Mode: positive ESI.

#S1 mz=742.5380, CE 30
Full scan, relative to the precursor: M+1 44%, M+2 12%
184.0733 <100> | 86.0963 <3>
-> C41H77NO8P+; most likely C41H76NO8P as [M+H]+. No structure assigned. Class: Glycerophospholipids. RT = 8.4 min.
Peak assignments: 184.0733 = C5H15NO4P+

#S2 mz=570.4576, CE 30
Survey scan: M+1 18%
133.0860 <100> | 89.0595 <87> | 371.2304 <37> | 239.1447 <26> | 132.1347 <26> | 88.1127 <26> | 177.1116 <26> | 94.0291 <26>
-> The ion is C29H64NO9+. Class: Organooxygen compounds. RT = 8.4 min.
Peak assignments: 177.1116 = C8H17O4+; 133.0860 = C6H13O3+; 89.0595 = C4H9O2+

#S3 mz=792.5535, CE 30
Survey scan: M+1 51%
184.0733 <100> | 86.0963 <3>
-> Ion formula probably C45H79NO8P+. RT = 8.4 min.
Peak assignments: 184.0733 = C5H15NO4P+

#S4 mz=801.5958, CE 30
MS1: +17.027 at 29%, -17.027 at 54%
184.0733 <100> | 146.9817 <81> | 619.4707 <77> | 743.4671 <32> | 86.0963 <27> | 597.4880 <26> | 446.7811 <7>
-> No confident match or formula. RT = 8.4 min

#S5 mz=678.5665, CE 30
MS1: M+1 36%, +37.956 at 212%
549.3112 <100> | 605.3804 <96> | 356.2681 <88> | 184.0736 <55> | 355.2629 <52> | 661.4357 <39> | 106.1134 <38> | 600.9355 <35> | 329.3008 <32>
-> No annotation. RT = 8.4 min

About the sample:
Organism: Caenorhabditis elegans
MS platform: Thermo Orbitrap ID-X Tribrid
Material: whole worms (day 1 adults)
Genotype: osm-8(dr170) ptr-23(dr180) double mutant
Method: positive mode lipidomics, C18
Time: day 1 adult
Medium: NGM plates with OP50, 51 mM NaCl
Run details: chromatography: Reversed phase; Thermo Accucore Vanquish C18+ UHPLC (100 x 2.1mm, 1.5um)
Study: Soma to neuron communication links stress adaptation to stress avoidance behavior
